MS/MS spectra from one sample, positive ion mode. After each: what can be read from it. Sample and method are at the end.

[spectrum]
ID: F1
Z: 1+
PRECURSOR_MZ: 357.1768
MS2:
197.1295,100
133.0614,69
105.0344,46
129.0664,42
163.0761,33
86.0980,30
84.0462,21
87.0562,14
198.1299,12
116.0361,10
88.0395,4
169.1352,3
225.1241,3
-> Ion C15H25N4O6+, likely [M+H]+ of C15H24N4O6; structure open. Retention 61 s.
Peak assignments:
- 197.1295 C10H17N2O2+
- 163.0761 C10H11O2+
- 133.0614 C4H9N2O3+
- 129.0664 C5H9N2O2+
- 116.0361 C4H6NO3+
- 105.0344 C7H5O+
- 88.0395 C3H6NO2+
- 87.0562 C3H7N2O+
- 86.0980 C5H12N+
- 84.0462 C4H6NO+
Possible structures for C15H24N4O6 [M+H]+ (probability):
- CCC(C)C(NC(=O)C1CCC(=O)N1)C(=O)NC(CC(N)=O)C(=O)O (in silico) (0.16)
- CC(C)CC(NC(=O)C1CCC(=O)N1)C(=O)NC(CC(N)=O)C(=O)O (in silico) (0.04)
- other (0.80)

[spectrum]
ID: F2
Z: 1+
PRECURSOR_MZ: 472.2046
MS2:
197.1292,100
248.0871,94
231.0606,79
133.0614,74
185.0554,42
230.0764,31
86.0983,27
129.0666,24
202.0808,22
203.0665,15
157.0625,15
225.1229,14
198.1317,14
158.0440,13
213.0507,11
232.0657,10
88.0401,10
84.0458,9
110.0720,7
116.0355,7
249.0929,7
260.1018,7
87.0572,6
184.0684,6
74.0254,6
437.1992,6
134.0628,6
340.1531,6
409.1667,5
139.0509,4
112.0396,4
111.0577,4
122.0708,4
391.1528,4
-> Ion C19H30N5O9+, likely [M+H]+ of C19H29N5O9; structure open. Retention 67 s.
Peak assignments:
- 340.1531 C15H22N3O6+
- 197.1292 C10H17N2O2+
- 157.0625 C6H9N2O3+
- 133.0614 C4H9N2O3+
- 129.0666 C5H9N2O2+
- 116.0355 C4H6NO3+
- 110.0720 C5H8N3+
- 88.0401 C3H6NO2+
- 87.0572 C3H7N2O+
- 86.0983 C5H12N+
- 84.0458 C4H6NO+
- 74.0254 C2H4NO2+

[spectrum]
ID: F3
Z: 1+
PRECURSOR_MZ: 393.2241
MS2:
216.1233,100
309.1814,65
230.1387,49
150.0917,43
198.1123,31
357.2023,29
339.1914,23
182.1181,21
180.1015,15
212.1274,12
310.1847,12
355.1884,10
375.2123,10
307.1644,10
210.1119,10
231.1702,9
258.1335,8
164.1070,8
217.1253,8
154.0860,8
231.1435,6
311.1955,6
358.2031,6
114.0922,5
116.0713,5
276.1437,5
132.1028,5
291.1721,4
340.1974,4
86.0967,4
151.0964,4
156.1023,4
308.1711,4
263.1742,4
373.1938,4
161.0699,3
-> Ion C17H33N2O8+, likely [M+H]+ of C17H32N2O8; structure open. Retention 81 s.
Peak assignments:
- 375.2123 C17H31N2O7+
- 357.2023 C17H29N2O6+
- 309.1814 C16H25N2O4+
- 291.1721 C16H23N2O3+
- 276.1437 C12H22NO6+
- 258.1335 C12H20NO5+
- 231.1702 C11H23N2O3+
- 230.1387 C11H20NO4+
- 216.1233 C10H18NO4+
- 198.1123 C10H16NO3+
- 182.1181 C10H16NO2+
- 180.1015 C10H14NO2+
- 164.1070 C10H14NO+
- 154.0860 C8H12NO2+
- 150.0917 C9H12NO+
- 132.1028 C6H14NO2+
- 116.0713 C5H10NO2+
- 114.0922 C6H12NO+

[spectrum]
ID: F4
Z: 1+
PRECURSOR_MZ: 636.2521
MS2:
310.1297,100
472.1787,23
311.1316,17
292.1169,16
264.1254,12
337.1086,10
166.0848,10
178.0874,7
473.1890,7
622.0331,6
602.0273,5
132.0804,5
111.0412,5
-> Ion C27H42NO16+, likely [M+H]+ of C27H41NO16; structure open. Retention 84 s.
Peak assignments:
- 473.1890 C18H33O14+
- 337.1086 C20H17O5+
- 310.1297 C15H20NO6+
- 264.1254 C14H18NO4+
- 178.0874 C10H12NO2+
- 132.0804 C9H10N+

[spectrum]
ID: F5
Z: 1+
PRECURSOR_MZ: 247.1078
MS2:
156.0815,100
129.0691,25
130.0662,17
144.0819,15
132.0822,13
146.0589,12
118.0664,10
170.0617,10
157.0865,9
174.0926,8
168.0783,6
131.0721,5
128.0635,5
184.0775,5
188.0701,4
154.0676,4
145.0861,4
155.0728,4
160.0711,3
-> Ion C13H15N2O3+, likely [M+H]+ of C13H14N2O3; structure open. Retention 87 s.
Peak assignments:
- 184.0775 C12H10NO+
- 174.0926 C11H12NO+
- 170.0617 C11H8NO+
- 156.0815 C11H10N+
- 154.0676 C11H8N+
- 144.0819 C10H10N+
- 132.0822 C9H10N+
- 130.0662 C9H8N+
- 118.0664 C8H8N+
Possible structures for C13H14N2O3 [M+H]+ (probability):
- O=C(O)C1Cc2c([nH]c3ccccc23)C(CO)N1 (0.38)
- 3-(2-acetyl-1H-indol-3-yl)-2-aminopropanoic acid, CC(=O)c1[nH]c2ccccc2c1CC(N)C(=O)O (0.04)
- 3-(3-acetylindol-3-yl)-2-aminopropanoic acid, CC(=O)C1(CC(N)C(=O)O)C=Nc2ccccc21 (0.03)
- other (0.55)

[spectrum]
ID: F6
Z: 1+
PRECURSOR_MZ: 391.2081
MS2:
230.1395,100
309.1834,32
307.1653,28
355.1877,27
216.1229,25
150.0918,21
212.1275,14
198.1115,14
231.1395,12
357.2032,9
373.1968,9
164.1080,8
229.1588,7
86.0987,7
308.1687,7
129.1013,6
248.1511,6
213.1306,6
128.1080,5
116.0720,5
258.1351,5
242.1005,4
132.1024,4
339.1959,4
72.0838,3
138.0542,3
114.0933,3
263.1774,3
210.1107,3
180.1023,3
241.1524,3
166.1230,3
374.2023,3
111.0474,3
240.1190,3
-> Ion C17H31N2O8+, likely [M+H]+ of C17H30N2O8; structure open. Retention 99 s.
Peak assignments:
- 373.1968 C17H29N2O7+
- 355.1877 C17H27N2O6+
- 309.1834 C16H25N2O4+
- 258.1351 C12H20NO5+
- 248.1511 C11H22NO5+
- 231.1395 C15H19O2+
- 230.1395 C11H20NO4+
- 229.1588 C16H21O+
- 216.1229 C10H18NO4+
- 164.1080 C10H14NO+
- 150.0918 C9H12NO+
- 128.1080 C7H14NO+
- 116.0720 C5H10NO2+
Possible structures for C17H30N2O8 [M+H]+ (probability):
- CC(C)CC(NCC(=O)C(O)C(O)C(O)CO)C(=O)N1CCCC1C(=O)O (in silico) (0.12)
- CCC(C)C(NCC(=O)C(O)C(O)C(O)CO)C(=O)N1CCCC1C(=O)O (in silico) (0.04)
- other (0.84)

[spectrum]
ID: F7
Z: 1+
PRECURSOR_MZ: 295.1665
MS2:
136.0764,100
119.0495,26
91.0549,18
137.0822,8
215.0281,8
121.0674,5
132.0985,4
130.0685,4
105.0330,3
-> [M+H]+ of H-Tyr-Leu-OH (C15H22N2O4); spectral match. CC(C)CC(NC(=O)C(N)Cc1ccc(O)cc1)C(=O)O Ambiguous: H-Tyr-Ile-OH (CCC(C)C(NC(=O)C(N)Cc1ccc(O)cc1)C(=O)O) fits too. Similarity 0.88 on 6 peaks. Retention 129 s.
Peak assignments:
- 136.0764 C8H10NO+
- 119.0495 C8H7O+
- 91.0549 C7H7+

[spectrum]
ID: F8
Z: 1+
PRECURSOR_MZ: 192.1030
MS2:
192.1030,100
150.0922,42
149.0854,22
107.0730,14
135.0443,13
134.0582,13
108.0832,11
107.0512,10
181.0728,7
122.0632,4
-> Ion formula C11H14NO2+; adduct and structure open. Likely class: Pyridines and derivatives. Retention 149 s.
Peak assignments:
- 192.1030 C11H14NO2+ precursor
- 150.0922 C9H12NO+
- 135.0443 C8H7O2+
- 107.0512 C7H7O+

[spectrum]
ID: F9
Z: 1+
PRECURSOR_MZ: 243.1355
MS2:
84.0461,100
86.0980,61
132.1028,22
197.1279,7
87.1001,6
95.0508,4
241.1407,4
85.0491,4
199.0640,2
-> Ion formula C11H19N2O4+; adduct and structure open. Retention 157 s.
Peak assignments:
- 132.1028 C6H14NO2+
- 86.0980 C5H12N+
- 84.0461 C4H6NO+

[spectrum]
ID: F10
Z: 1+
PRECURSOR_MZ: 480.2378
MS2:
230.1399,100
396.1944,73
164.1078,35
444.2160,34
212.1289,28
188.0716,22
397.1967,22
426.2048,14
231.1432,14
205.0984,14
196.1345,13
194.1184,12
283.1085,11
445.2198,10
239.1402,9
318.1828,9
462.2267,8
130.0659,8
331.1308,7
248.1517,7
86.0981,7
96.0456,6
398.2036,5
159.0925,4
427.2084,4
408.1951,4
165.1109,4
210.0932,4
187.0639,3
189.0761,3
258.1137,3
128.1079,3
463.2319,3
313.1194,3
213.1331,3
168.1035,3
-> Ion C23H34N3O8+, likely [M+H]+ of C23H33N3O8; structure open. Likely class: Carboxylic acids and derivatives. Retention 175 s.
Peak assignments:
- 462.2267 C23H32N3O7+
- 444.2160 C23H30N3O6+
- 426.2048 C23H28N3O5+
- 408.1951 C23H26N3O4+
- 396.1944 C22H26N3O4+
- 331.1308 C17H19N2O5+
- 318.1828 C17H24N3O3+
- 248.1517 C11H22NO5+
- 239.1402 C12H19N2O3+
- 230.1399 C11H20NO4+
- 212.1289 C11H18NO3+
- 205.0984 C11H13N2O2+
- 196.1345 C11H18NO2+
- 194.1184 C11H16NO2+
- 188.0716 C11H10NO2+
- 164.1078 C10H14NO+
- 159.0925 C10H11N2+
- 130.0659 C9H8N+
- 96.0456 C5H6NO+
- 86.0981 C5H12N+
Possible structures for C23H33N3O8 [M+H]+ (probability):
- CC(C)CC(NCC(=O)C(O)C(O)C(O)CO)C(=O)NC(Cc1c[nH]c2ccccc12)C(=O)O (in silico) (0.15)
- CCC(C)C(NCC(=O)C(O)C(O)C(O)CO)C(=O)NC(Cc1c[nH]c2ccccc12)C(=O)O (in silico) (0.04)
- other (0.81)

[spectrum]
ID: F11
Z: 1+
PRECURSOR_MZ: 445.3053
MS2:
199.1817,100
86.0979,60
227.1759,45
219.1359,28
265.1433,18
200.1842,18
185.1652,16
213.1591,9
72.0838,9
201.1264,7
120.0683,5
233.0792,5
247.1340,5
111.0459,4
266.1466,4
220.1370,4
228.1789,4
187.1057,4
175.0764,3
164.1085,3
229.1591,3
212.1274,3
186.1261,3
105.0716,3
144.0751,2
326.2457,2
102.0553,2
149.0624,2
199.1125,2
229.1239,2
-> Ion C21H41N4O6+, likely [M+H]+ of C21H40N4O6; structure open. Retention 175 s.
Peak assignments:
- 265.1433 C10H21N2O6+
- 233.0792 C8H13N2O6+
- 227.1759 C12H23N2O2+
- 219.1359 C9H19N2O4+
- 201.1264 C9H17N2O3+
- 199.1817 C11H23N2O+
- 185.1652 C10H21N2O+
- 111.0459 C6H7O2+
- 86.0979 C5H12N+

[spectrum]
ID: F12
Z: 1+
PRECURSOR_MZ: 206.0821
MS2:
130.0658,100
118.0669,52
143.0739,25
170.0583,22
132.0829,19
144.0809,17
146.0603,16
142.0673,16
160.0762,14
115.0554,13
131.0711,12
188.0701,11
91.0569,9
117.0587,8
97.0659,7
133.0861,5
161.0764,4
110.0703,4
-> C11H11NO3, seen as [M+H]+. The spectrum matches Indolelactic acid, O=C(O)C(O)Cc1c[nH]c2ccccc12 (MSI level 2). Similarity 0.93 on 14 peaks. Retention 185 s.
Peak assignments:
- 160.0762 C10H10NO+
- 146.0603 C9H8NO+
- 144.0809 C10H10N+
- 142.0673 C10H8N+
- 132.0829 C9H10N+
- 130.0658 C9H8N+ indolylmethyl (quinolinium)
- 118.0669 C8H8N+
- 115.0554 C9H7+

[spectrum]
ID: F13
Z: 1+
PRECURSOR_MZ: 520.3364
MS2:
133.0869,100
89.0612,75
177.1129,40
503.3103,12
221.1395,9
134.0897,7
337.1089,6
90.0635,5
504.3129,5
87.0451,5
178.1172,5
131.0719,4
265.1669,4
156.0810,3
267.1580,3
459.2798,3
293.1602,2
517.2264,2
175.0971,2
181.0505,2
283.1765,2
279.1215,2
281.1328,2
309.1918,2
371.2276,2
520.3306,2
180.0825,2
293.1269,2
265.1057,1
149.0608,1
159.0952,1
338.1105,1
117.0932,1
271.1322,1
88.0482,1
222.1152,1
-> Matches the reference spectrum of undecaethylene glycol. Formula C22H46O12, ion [M+NH4]+, structure OCCOCCOCCOCCOCCOCCOCCOCCOCCOCCOCCO. Isomers are not excluded. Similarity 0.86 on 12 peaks. Retention 193 s.
Peak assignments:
- 520.3306 C22H50NO12+ precursor
- 503.3103 C22H47O12+
- 271.1322 C17H19O3+
- 221.1395 C10H21O5+
- 177.1129 C8H17O4+
- 175.0971 C8H15O4+
- 133.0869 C6H13O3+
- 131.0719 C6H11O3+
- 89.0612 C4H9O2+
- 87.0451 C4H7O2+

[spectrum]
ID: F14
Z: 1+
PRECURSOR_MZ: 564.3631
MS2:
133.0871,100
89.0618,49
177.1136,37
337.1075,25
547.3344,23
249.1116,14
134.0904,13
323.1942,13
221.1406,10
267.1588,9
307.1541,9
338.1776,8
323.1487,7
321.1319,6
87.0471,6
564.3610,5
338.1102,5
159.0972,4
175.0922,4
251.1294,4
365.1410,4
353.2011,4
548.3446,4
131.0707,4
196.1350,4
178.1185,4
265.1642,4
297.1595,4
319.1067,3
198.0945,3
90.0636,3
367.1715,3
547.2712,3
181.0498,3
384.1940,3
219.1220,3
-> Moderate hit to dodecaethylene glycol, OCCOCCOCCOCCOCCOCCOCCOCCOCCOCCOCCOCCO; C24H50O13 as [M+NH4]+. The formula is firmer than the structure. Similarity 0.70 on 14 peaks. Retention 199 s.
Peak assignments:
- 564.3610 C24H54NO13+ precursor
- 547.3344 C24H51O13+
- 265.1642 C12H25O6+
- 221.1406 C10H21O5+
- 177.1136 C8H17O4+
- 133.0871 C6H13O3+
- 131.0707 C6H11O3+
- 89.0618 C4H9O2+

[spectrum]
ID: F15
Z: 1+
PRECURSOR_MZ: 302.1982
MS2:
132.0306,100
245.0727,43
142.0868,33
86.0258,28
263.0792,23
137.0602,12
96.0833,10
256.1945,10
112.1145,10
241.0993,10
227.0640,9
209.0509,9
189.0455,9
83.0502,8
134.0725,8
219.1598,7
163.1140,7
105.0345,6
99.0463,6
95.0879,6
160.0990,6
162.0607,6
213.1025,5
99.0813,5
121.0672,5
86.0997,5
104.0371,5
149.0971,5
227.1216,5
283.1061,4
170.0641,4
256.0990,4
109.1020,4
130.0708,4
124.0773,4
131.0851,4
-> Ion C15H28NO5+, likely [M+H]+ of C15H27NO5; structure open. Retention 206 s.
Peak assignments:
- 256.1945 C14H26NO3+
- 219.1598 C11H23O4+
- 163.1140 C11H15O+
- 160.0990 C7H14NO3+
- 149.0971 C10H13O+
- 142.0868 C7H12NO2+
- 137.0602 C8H9O2+
- 132.0306 C4H6NO4+
- 121.0672 C8H9O+
- 109.1020 C8H13+
- 105.0345 C7H5O+
- 99.0813 C6H11O+
- 99.0463 C5H7O2+
- 86.0258 C3H4NO2+
- 83.0502 C5H7O+

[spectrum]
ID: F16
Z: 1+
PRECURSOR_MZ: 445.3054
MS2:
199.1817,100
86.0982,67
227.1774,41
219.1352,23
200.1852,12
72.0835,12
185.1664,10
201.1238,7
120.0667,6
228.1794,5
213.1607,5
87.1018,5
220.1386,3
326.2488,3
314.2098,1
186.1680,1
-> Ion C21H41N4O6+, likely [M+H]+ of C21H40N4O6; structure open. Retention 209 s.
Peak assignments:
- 227.1774 C12H23N2O2+
- 219.1352 C9H19N2O4+
- 213.1607 C11H21N2O2+
- 201.1238 C9H17N2O3+
- 199.1817 C11H23N2O+
- 185.1664 C10H21N2O+
- 120.0667 C4H10NO3+
- 86.0982 C5H12N+

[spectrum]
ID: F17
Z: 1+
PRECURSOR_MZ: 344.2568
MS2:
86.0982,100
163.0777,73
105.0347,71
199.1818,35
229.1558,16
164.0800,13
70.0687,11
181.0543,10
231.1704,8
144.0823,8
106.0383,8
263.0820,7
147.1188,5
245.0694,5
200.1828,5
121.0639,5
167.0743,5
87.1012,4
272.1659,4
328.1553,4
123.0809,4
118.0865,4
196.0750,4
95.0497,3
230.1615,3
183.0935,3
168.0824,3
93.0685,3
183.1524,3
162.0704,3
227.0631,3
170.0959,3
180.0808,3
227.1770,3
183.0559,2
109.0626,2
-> Ion C17H34N3O4+, likely [M+H]+ of C17H33N3O4; structure open. Retention 214 s.
Peak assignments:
- 231.1704 C11H23N2O3+
- 229.1558 C11H21N2O3+
- 199.1818 C11H23N2O+
- 163.0777 C10H11O2+
- 147.1188 C11H15+
- 144.0823 C10H10N+
- 105.0347 C7H5O+
- 86.0982 C5H12N+
Possible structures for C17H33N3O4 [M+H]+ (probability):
- Leu-Leu-Val, CC(C)CC(N)C(=O)NC(CC(C)C)C(=O)NC(C(=O)O)C(C)C (0.06)
- Ile-Leu-Val, CCC(C)C(N)C(=O)NC(CC(C)C)C(=O)NC(C(=O)O)C(C)C (0.03)
- Leu-Ile-Val, CCC(C)C(NC(=O)C(N)CC(C)C)C(=O)NC(C(=O)O)C(C)C (0.03)
- other (0.88)

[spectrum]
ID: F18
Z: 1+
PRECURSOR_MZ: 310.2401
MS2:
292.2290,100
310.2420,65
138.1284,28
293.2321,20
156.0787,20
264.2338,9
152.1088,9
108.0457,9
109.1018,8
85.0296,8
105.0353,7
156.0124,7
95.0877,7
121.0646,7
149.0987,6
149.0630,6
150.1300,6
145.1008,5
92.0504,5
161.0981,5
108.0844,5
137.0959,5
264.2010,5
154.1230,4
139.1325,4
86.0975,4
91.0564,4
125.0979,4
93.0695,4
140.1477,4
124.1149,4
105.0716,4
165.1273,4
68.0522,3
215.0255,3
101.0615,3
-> Ion C18H32NO3+, likely [M+H]+ of C18H31NO3; structure open. Retention 246 s.
Peak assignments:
- 310.2420 C18H32NO3+ precursor
- 292.2290 C18H30NO2+
- 264.2338 C17H30NO+
- 161.0981 C11H13O+
- 154.1230 C9H16NO+
- 152.1088 C9H14NO+
- 150.1300 C10H16N+
- 149.0987 C10H13O+
- 145.1008 C11H13+
- 138.1284 C9H16N+
- 137.0959 C9H13O+
- 125.0979 C8H13O+
- 121.0646 C8H9O+
- 109.1018 C8H13+
- 108.0457 C6H6NO+
- 105.0353 C7H5O+
- 95.0877 C7H11+
- 93.0695 C7H9+
- 92.0504 C6H6N+
- 91.0564 C7H7+
- 86.0975 C5H12N+
- 85.0296 C4H5O2+

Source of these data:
Organism or sample type: Homo sapiens
Acquired on: maXis
Preparation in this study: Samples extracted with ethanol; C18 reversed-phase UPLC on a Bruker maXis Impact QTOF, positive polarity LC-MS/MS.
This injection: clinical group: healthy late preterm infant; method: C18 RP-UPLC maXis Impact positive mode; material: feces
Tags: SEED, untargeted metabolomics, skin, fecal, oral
